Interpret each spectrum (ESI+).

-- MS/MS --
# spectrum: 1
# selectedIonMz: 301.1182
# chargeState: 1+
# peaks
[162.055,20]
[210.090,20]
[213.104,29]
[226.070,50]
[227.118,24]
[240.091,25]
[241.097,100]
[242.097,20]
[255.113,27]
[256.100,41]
Ion formula C16H17N2O4+; adduct and structure open. Confidence 1.00. Retention time: 3.3 min.
Structure candidates for C16H16N2O4 [M+H]+, most likely first: C=CC1=C(C)C(=CC2=NC(=O)C(CCC(=O)O)=C2C)NC1=O 0.14; CCc1cc(=O)n(C)c2c1C(=O)C1=C(NC(O)C=C1C)C2=O 0.04; not listed 0.82
Peak assignments: 162.055 C9H8NO2+; 210.090 C14H12NO+ loss of C2H5NO3; 227.118 C14H15N2O+ loss of C2H2O3; 241.097 C14H13N2O2+ loss of C2H4O2; 255.113 C15H15N2O2+ loss of CH2O2

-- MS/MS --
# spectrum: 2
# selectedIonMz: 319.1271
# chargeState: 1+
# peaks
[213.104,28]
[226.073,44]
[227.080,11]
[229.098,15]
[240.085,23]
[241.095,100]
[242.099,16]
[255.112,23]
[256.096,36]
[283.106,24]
Likely formula C16H18N2O5 ([M+H]+, ion C16H19N2O5+). Confidence 0.93. Retention time: 3.3 min.
Structure candidates for C16H18N2O5 [M+H]+, most likely first: C=CC1=C(C)C(O)(C=C2NC(=O)C(CCC(=O)O)=C2C)NC1=O 0.10; C=CC1=C(C)C(=O)NC1(O)C=C1NC(=O)C(CCC(=O)O)=C1C 0.08; C=CC1=C(C)C(=O)NC1=CC1(O)NC(=O)C(CCC(=O)O)=C1C 0.05; not listed 0.77
Peak assignments: 227.080 C13H11N2O2+ loss of C3H8O3; 229.098 C13H13N2O2+ loss of C3H6O3; 240.085 C11H14NO5+ loss of C5H5N; 241.095 C14H13N2O2+ loss of C2H6O3; 255.112 C15H15N2O2+ loss of CH2O2 + H2O; 256.096 C15H14NO3+ loss of CH5NO2; 283.106 C16H15N2O3+ loss of 2 H2O

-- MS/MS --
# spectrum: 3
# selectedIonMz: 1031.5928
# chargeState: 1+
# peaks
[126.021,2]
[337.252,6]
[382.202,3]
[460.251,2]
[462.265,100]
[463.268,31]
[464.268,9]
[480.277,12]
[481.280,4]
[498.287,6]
Ion formula C52H91N2O14S2+; adduct and structure open. Class: Steroids and steroid derivatives. Confidence 1.00. Retention time: 3.9 min.
Structure candidates for C26H45NO7S [2M+H]+, most likely first: Taurocholic acid, CC(CCC(=O)NCCS(=O)(=O)O)C1CCC2C3C(O)CC4CC(O)CCC4(C)C3CC(O)C12C 0.30; CC1CC(O)CC2CC(O)C3C(CC(O)C4(C)C(C(C)CCC(=O)NCCS(=O)(=O)O)CCC34)C12 0.03; not listed 0.67

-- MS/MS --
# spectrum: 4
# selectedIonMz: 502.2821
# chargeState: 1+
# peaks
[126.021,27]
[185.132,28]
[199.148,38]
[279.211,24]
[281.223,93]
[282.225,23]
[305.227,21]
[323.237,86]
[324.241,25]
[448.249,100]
[M+H]+ of C25H43NO7S; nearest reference CC(CC(=O)NCCS(=O)(=O)O)C1CCC2C3C(O)CC4CC(O)CCC4(C)C3CC(O)C12C, or a close isomer. Retention time: 4.0 min.
Peak assignments: 126.021 C2H8NO3S+; 185.132 C14H17+; 199.148 C15H19+; 279.211 C18H31S+; 448.249 C25H38NO4S+ loss of 3 H2O

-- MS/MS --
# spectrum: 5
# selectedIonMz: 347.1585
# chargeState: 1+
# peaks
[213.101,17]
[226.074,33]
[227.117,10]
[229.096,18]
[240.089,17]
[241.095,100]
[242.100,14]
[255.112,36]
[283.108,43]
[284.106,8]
Likely formula C18H22N2O5 ([M+H]+, ion C18H23N2O5+). Confidence 0.93. Retention time: 4.2 min.
Peak assignments: 213.101 C13H13N2O+; 227.117 C14H15N2O+; 229.096 C13H13N2O2+; 241.095 C14H13N2O2+; 255.112 C15H15N2O2+ loss of C3H8O3; 283.108 C16H15N2O3+ loss of C2H8O2

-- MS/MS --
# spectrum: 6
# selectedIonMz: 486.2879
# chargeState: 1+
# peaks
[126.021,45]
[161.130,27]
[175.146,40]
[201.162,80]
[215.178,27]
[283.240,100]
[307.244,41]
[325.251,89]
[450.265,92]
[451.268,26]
[M+H]+ of C25H43NO6S; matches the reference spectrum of CC(CC(=O)NCCS(=O)(=O)O)C1CCC2C3C(O)CC4CC(O)CCC4(C)C3CCC12C. No standard was run, so an isomer is possible. Retention time: 4.2 min.
Peak assignments: 126.021 C2H8NO3S+; 175.146 C13H19+; 201.162 C15H21+; 215.178 C16H23+; 283.240 C21H31+; 450.265 C25H40NO4S+ loss of 2 H2O

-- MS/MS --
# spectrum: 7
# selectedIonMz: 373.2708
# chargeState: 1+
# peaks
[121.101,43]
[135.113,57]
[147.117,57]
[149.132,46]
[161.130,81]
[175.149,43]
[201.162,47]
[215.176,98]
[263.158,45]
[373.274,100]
[M+H-2H2O]+ of C24H40O5; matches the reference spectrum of CC(CC(O)C(=O)O)C1CCC2C3C(O)CC4CC(O)CCC4(C)C3CCC12C. A positional isomer or stereoisomer could give the same spectrum. Retention time: 4.9 min.
Peak assignments: 121.101 C9H13+; 147.117 C11H15+; 149.132 C11H17+; 161.130 C12H17+; 175.149 C13H19+; 201.162 C15H21+; 215.176 C16H23+; 373.274 precursor

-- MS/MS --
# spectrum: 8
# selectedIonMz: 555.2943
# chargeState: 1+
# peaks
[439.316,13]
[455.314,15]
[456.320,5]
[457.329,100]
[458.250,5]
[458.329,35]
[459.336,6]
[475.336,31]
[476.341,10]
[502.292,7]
Likely formula C27H48O8S ([M+Na]+, ion C27H48NaO8S+). Class: Steroids and steroid derivatives. Confidence 0.93. Retention time: 5.0 min.
Structure candidates for C27H48O8S [M+Na]+, most likely first: CC(CO)C(CCC(C)C1CCC2C3C(O)CC4CC(O)CCC4(C)C3CC(O)C12C)OS(=O)(=O)O (in silico) 0.07; CC(CCCC(CO)CO)C1CCC2C3C(O)CC4CC(OS(=O)(=O)O)CCC4(C)C3CC(O)C12C 0.03; not listed 0.90
Peak assignments: 439.316 C24H48NaO3S+; 457.329 C27H46NaO4+ loss of H2O4S; 475.336 C27H48NaO5+ loss of SO3

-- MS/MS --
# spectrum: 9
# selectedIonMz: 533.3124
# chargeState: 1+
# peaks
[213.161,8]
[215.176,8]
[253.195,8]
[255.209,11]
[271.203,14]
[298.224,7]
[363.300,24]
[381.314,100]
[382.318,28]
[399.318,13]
C27H48O8S, [M+H]+: CC(CCCC(C)(O)COS(=O)(=O)O)C1CCC2C3C(O)CC4CC(O)CCC4(C)C3CC(O)C12C or an isomer (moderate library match). Belongs to Lipids and lipid-like molecules / Steroids and steroid derivatives. Retention time: 5.0 min.
Peak assignments: 213.161 C16H21+; 215.176 C16H23+; 255.209 C19H27+; 381.314 C24H45OS+

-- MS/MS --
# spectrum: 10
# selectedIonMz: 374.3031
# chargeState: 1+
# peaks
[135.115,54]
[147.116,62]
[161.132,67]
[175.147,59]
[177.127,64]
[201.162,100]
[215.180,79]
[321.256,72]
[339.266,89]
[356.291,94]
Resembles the [M+H-H2O]+ spectrum of glycodeoxycholic acid (CC(CCC(=O)NCC(=O)O)C1CCC2C3CCC4CC(O)CCC4(C)C3CC(O)C12C, m/z 432.3108); the precursor differs by -C2H2O2. Ion formula C24H40NO2+. Treat the relationship as a lead only. Retention time: 5.1 min.
Peak assignments: 135.115 C10H15+; 147.116 C11H15+; 161.132 C12H17+; 175.147 C13H19+; 177.127 C12H17O+; 201.162 C15H21+; 215.180 C16H23+; 321.256 C24H33+ loss of 2 H2O + NH3; 339.266 C24H35O+ loss of H2O + NH3; 356.291 C24H38NO+ loss of H2O

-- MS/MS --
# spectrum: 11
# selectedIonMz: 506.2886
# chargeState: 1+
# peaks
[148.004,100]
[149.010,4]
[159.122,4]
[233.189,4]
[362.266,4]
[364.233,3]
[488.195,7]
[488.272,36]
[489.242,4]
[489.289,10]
Likely formula C26H45NO5S ([M+Na]+, ion C26H45NNaO5S+). Class: Steroids and steroid derivatives. Confidence 0.98. Retention time: 5.3 min.
Structure candidates for C26H45NO5S [M+Na]+, most likely first: CC(CCC(=O)NCCS(=O)(=O)O)C1CCC2C3C(O)CC4CCCCC4(C)C3CCC12C 0.08; CC(CCC(=O)NCCS(=O)(=O)O)C1CCC2C3CCC4CC(O)CCC4(C)C3CC(C)C12 0.04; not listed 0.88

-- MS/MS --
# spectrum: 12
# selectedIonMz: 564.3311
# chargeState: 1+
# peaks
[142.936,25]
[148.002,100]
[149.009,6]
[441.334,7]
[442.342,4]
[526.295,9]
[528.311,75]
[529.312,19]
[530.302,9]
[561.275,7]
Likely formula C29H51NO6S ([M+Na]+, ion C29H51NNaO6S+). Class: Steroids and steroid derivatives. Confidence 0.96. Retention time: 5.4 min.
Structure candidates for C29H51NO6S [M+Na]+, most likely first: 3alpha,7alpha-dihydroxy-5beta-cholestan-26-oyl taurine, CC(CCCC(C)C1CCC2C3C(O)CC4CC(O)CCC4(C)C3CCC12C)C(=O)NCCS(=O)(=O)O 0.10; CC(C)OC1CCC2(C)C(C1)CC(O)C1C2CCC2(C)C(C(C)CCC(=O)NCCS(=O)(=O)O)CCC12 0.03; not listed 0.87
Peak assignments: 442.342 C27H49NNaS+

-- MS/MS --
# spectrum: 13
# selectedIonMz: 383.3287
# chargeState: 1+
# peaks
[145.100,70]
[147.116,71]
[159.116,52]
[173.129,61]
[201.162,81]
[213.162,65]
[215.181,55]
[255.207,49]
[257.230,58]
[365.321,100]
Ion formula C27H43O+; adduct and structure open. Class: Steroids and steroid derivatives. Confidence 1.00. Retention time: 5.5 min.
Peak assignments: 145.100 C11H13+; 147.116 C11H15+; 159.116 C12H15+; 201.162 C15H21+; 213.162 C16H21+; 255.207 C19H27+; 365.321 C27H41+ loss of H2O

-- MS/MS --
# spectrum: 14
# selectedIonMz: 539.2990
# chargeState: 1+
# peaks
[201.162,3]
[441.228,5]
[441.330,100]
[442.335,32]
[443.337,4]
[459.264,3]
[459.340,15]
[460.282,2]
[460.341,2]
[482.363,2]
Likely formula C27H48O7S ([M+Na]+, ion C27H48NaO7S+). Confidence 0.99. Retention time: 5.5 min.
Peak assignments: 441.330 C27H46NaO3+ loss of H2O4S; 459.340 C27H48NaO4+ loss of SO3

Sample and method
Source given for the study: animalia
Mass spectrometer: maXis
Preparation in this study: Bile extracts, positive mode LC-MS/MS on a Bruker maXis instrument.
Material: bile
Method: positive mode LC-MS/MS, maXis
Project: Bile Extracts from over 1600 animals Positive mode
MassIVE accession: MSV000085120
